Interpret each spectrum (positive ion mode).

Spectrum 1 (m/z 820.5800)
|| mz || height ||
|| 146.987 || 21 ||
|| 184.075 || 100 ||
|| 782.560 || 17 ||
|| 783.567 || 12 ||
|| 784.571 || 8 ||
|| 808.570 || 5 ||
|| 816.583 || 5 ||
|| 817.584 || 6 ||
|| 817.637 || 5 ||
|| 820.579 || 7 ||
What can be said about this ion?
Tentative composition C47H83NO8P+. Elutes at 8.9 min.

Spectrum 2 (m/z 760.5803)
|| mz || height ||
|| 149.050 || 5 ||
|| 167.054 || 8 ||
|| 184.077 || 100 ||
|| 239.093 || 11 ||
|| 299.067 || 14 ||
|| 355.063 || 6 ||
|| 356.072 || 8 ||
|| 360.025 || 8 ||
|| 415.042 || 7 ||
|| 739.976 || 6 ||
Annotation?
Likely formula C42H82NO8P ([M+H]+, ion C42H83NO8P+). Elutes at 12.7 min.

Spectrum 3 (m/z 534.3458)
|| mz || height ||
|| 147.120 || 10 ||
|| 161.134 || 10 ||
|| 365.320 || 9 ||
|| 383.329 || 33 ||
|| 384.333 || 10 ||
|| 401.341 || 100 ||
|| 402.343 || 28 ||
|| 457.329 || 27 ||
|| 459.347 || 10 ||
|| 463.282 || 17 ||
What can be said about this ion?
Likely formula C27H48O7S ([M+NH4]+, ion C27H52NO7S+). Class: Steroids and steroid derivatives. Elutes at 5.3 min.

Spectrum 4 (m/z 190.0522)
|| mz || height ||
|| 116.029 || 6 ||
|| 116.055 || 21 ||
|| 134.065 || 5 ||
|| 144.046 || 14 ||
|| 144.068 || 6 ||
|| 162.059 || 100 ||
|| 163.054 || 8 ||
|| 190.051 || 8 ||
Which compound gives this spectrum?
Likely formula C7H11NO3S ([M+H]+, ion C7H12NO3S+). Elutes at 1.3 min.
Candidates for C7H11NO3S [M+H]+, with the chance of each: CC(NC1CCSC1=O)C(=O)O (0.11); CC1(C)SCC(C(=O)O)N1C=O (0.10); 3-[formyl(methyl)amino]thiolane-3-carboxylic acid, CN(C=O)C1(C(=O)O)CCSC1 (0.05); 3-formyl-5,5-dimethyl-1,3-thiazolidine-4-carboxylic acid, CC1(C)SCN(C=O)C1C(=O)O (0.04); 6,6-dimethyl-5-oxothiomorpholine-3-carboxylic acid, CC1(C)SCC(C(=O)O)NC1=O (0.04); none of these (0.66)

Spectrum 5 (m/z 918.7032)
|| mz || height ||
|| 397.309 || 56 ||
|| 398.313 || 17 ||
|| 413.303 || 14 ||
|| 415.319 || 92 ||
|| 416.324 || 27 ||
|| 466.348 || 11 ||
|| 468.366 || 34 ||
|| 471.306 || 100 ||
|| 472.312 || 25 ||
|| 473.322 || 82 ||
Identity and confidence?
Ion formula C54H96NO10+; adduct and structure open. This ion alone may not settle the call. Elutes at 5.8 min.

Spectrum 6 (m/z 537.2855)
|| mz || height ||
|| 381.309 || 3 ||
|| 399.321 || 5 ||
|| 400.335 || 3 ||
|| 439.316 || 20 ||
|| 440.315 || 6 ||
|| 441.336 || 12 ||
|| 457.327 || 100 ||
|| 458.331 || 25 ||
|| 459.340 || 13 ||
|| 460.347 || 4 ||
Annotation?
Fragments: 457.327 C27H46NaO4+, 439.316 C27H44NaO3+, 399.321 C25H44NaO2+, 381.309 C25H42NaO+. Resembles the [M+Na]+ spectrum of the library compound (CC(CCCC(C)(O)COS(=O)(=O)O)C1CCC2C3C(O)CC4CC(O)CCC4(C)C3CC(O)C12C, m/z 555.2962); the precursor differs by -H2O. Ion formula C27H46NaO7S+. Treat the relationship as a lead only. Elutes at 5.2 min.

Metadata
Source given for the study: animalia
MS platform: maXis
Preparation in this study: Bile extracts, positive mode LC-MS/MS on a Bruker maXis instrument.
Method: positive mode LC-MS/MS, maXis
Material: bile
Project: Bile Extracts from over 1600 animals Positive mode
Tags: Bile Acids, Animals, Bile Salts
Repository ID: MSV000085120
